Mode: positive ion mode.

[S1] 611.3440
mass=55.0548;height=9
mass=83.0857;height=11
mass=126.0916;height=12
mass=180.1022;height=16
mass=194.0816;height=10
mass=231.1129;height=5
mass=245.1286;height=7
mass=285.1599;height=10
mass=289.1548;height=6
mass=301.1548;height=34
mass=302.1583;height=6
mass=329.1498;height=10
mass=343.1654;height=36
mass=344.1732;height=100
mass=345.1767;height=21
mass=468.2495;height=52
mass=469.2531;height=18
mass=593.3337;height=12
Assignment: Likely formula C33H46N4O7 ([M+H]+, ion C33H47N4O7+). Likely class: Tetrapyrroles and derivatives. Confidence 0.97. Observed at 3.3 min.
Peak assignments: 55.0548 = C4H7+; 83.0857 = C6H11+; 126.0916 = C7H12NO+; 180.1022 = C10H14NO2+; 194.0816 = C10H12NO3+; 231.1129 = C13H15N2O2+; 245.1286 = C14H17N2O2+; 285.1599 = C17H21N2O2+; 289.1548 = C16H21N2O3+; 301.1548 = C17H21N2O3+; 329.1498 = C18H21N2O4+; 343.1654 = C19H23N2O4+; 344.1732 = C19H24N2O4+•; 468.2495 = C26H34N3O5+; 593.3337 = C33H45N4O6+ (loss of H2O)

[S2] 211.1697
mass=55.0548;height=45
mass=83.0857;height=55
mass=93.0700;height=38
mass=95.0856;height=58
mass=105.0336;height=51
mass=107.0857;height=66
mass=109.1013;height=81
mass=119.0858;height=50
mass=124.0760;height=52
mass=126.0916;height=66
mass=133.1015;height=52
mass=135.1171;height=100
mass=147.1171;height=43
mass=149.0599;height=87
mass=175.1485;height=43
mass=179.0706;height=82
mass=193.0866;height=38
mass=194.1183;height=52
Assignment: The ion is C13H23O2+. Confidence 1.00. Observed at 3.0 min.
Peak assignments: 55.0548 = C4H7+; 83.0857 = C6H11+; 93.0700 = C7H9+; 95.0856 = C7H11+; 107.0857 = C8H11+; 109.1013 = C8H13+; 133.1015 = C10H13+ (loss of C3H10O2); 135.1171 = C10H15+ (loss of C3H8O2); 147.1171 = C11H15+ (loss of C2H8O2); 175.1485 = C13H19+ (loss of 2 H2O)

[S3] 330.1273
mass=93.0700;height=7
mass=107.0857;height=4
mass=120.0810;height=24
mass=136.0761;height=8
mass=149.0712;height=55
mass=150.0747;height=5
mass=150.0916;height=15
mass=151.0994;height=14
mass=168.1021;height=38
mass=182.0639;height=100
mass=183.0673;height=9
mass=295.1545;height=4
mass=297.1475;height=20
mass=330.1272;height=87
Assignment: Formula C17H19N3O2S, ion [M+H]+. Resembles Ufiprazole (COc1ccc2nc(SCc3ncc(C)c(OC)c3C)[nH]c2c1) but not peak for peak; possibly an isomer. Belongs to Benzimidazoles. Observed at 3.2 min.
Peak assignments: 120.0810 = C8H10N+; 136.0761 = C8H10NO+; 149.0712 = C8H9N2O+; 150.0916 = C9H12NO+; 151.0994 = C9H13NO+•; 168.1021 = C9H14NO2+; 182.0639 = C9H12NOS+; 297.1475 = C17H19N3O2+•; 330.1272 = C17H20N3O2S+ precursor

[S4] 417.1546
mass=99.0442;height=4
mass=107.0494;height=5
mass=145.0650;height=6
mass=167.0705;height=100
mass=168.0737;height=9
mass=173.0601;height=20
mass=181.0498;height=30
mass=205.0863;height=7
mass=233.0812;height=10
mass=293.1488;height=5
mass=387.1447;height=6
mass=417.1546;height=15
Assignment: The ion is C22H25O8+. Confidence 0.97. Observed at 3.1 min.
Peak assignments: 99.0442 = C5H7O2+; 107.0494 = C7H7O+; 145.0650 = C10H9O+; 167.0705 = C9H11O3+; 173.0601 = C11H9O2+; 181.0498 = C9H9O4+; 205.0863 = C12H13O3+; 233.0812 = C13H13O4+; 387.1447 = C21H23O7+ (loss of CH2O); 417.1546 = C22H25O8+ precursor

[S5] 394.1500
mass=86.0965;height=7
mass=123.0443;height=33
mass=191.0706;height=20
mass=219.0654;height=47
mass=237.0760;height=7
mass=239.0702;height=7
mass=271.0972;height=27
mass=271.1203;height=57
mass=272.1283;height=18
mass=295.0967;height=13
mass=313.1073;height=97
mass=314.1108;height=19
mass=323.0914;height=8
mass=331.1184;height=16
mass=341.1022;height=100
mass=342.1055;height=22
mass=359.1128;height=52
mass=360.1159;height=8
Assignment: The ion is C19H24NO8+. Confidence 0.98. Observed at 3.0 min.
Peak assignments: 123.0443 = C7H7O2+; 191.0706 = C11H11O3+; 219.0654 = C12H11O4+; 237.0760 = C12H13O5+; 271.0972 = C16H15O4+; 271.1203 = C16H17NO3+•; 272.1283 = C16H18NO3+; 295.0967 = C18H15O4+ (loss of CH9NO4); 313.1073 = C18H17O5+ (loss of CH7NO3); 323.0914 = C19H15O5+ (loss of H9NO3); 331.1184 = C18H19O6+ (loss of CH5NO2); 341.1022 = C19H17O6+ (loss of 2 H2O + NH3); 359.1128 = C19H19O7+ (loss of H2O + NH3)

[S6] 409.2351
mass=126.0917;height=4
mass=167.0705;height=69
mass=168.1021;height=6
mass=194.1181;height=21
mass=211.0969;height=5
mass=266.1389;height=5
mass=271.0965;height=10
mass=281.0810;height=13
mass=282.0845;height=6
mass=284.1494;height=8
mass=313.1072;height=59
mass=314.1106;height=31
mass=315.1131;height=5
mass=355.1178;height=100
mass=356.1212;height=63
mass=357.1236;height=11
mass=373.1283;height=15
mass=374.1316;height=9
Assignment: No annotation. Observed at 3.3 min.

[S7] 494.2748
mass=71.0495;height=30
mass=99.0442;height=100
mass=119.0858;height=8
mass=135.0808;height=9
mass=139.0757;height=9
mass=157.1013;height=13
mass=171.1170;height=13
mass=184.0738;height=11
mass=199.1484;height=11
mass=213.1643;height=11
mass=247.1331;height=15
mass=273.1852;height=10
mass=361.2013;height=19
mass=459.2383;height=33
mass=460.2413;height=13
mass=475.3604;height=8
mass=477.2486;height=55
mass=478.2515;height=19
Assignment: Likely formula C26H36O8 ([M+NH4]+, ion C26H40NO8+). Confidence 0.98. Observed at 3.2 min.
Peak assignments: 71.0495 = C4H7O+; 99.0442 = C5H7O2+; 119.0858 = C9H11+; 135.0808 = C9H11O+; 139.0757 = C8H11O2+; 157.1013 = C12H13+; 171.1170 = C13H15+; 184.0738 = C9H12O4+•; 199.1484 = C15H19+; 213.1643 = C16H21+; 247.1331 = C15H19O3+; 273.1852 = C18H25O2+; 361.2013 = C21H29O5+; 459.2383 = C26H35O7+ (loss of H2O + NH3); 477.2486 = C26H37O8+ (loss of NH3)

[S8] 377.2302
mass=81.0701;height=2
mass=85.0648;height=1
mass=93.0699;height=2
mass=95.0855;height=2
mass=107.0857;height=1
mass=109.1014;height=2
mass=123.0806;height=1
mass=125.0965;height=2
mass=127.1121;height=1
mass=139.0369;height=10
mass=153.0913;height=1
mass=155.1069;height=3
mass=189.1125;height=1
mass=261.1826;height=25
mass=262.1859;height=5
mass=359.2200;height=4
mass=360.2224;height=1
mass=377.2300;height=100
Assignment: Likely formula C20H34O5 ([M+Na]+, ion C20H34NaO5+). Confidence 0.96. Observed at 3.7 min.
Peak assignments: 81.0701 = C6H9+; 85.0648 = C5H9O+; 93.0699 = C7H9+; 95.0855 = C7H11+; 107.0857 = C8H11+; 109.1014 = C8H13+; 123.0806 = C8H11O+; 125.0965 = C8H13O+; 127.1121 = C8H15O+; 139.0369 = C5H8NaO3+; 153.0913 = C9H13O2+; 155.1069 = C9H15O2+; 189.1125 = C9H17O4+; 261.1826 = C15H26NaO2+; 359.2200 = C20H32NaO4+ (loss of H2O); 377.2300 = C20H34NaO5+ precursor

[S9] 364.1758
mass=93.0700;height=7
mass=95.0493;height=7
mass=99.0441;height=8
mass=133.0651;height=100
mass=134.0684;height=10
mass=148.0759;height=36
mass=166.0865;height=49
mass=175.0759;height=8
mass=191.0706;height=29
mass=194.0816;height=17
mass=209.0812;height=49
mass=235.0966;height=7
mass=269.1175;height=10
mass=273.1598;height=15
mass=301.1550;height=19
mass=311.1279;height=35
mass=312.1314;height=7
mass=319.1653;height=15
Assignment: The ion is C19H26NO6+. Confidence 1.00. Observed at 3.3 min.
Peak assignments: 93.0700 = C7H9+; 95.0493 = C6H7O+; 99.0441 = C5H7O2+; 133.0651 = C9H9O+; 166.0865 = C9H12NO2+; 175.0759 = C11H11O2+; 191.0706 = C11H11O3+; 194.0816 = C10H12NO3+; 209.0812 = C11H13O4+; 235.0966 = C13H15O4+; 269.1175 = C17H17O3+ (loss of C2H9NO3); 311.1279 = C19H19O4+ (loss of 2 H2O + NH3)

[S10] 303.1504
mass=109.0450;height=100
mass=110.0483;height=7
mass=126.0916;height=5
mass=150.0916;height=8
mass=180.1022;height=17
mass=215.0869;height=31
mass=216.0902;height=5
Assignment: [M+H]+ of C17H19FN2O2: Safinamide, CC(NCc1ccc(OCc2cccc(F)c2)cc1)C(N)=O. Likely class: Carboxylic acids and derivatives. Confidence 0.93. Observed at 3.3 min.
Candidates for C17H19FN2O2 [M+H]+, with the chance of each: Safinamide, CC(NCc1ccc(OCc2cccc(F)c2)cc1)C(N)=O, p=93%; Priralfinamide, CC(NCc1ccc(OCc2ccccc2F)cc1)C(N)=O, p=5%; something else, p=2%
Peak assignments: 109.0450 = C7H6F+ fluorobenzyl; 126.0916 = C7H12NO+; 150.0916 = C9H12NO+; 180.1022 = C10H14NO2+; 215.0869 = C14H12FO+ from *Cc1ccc(OCc2cccc(F)c2)cc1

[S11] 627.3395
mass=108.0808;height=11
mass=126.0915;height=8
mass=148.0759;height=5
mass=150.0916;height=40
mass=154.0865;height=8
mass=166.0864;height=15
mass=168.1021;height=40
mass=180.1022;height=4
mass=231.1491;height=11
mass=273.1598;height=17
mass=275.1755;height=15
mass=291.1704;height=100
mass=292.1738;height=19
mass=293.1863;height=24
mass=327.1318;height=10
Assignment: The ion is C33H47N4O8+. Likely class: Tetrapyrroles and derivatives. Confidence 0.93. Observed at 3.7 min.
Peak assignments: 108.0808 = C7H10N+; 126.0915 = C7H12NO+; 148.0759 = C9H10NO+; 150.0916 = C9H12NO+; 154.0865 = C8H12NO2+; 166.0864 = C9H12NO2+; 168.1021 = C9H14NO2+; 180.1022 = C10H14NO2+; 231.1491 = C14H19N2O+; 273.1598 = C16H21N2O2+; 275.1755 = C16H23N2O2+; 291.1704 = C16H23N2O3+; 293.1863 = C16H25N2O3+; 327.1318 = C15H21NO7+•

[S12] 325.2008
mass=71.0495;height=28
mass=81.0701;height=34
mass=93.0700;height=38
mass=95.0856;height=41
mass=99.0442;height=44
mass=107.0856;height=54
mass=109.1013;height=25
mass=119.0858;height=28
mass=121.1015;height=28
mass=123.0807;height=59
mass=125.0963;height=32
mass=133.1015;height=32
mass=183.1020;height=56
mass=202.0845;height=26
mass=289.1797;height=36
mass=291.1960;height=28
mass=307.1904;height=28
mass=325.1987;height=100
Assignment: Unknown. Observed at 3.5 min.

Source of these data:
Organism: Homo sapiens
Mass spectrometer: Q Exactive
Study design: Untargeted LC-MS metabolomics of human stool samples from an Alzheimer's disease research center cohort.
Material: stool
Title: U19 Stanford ADRC Samples
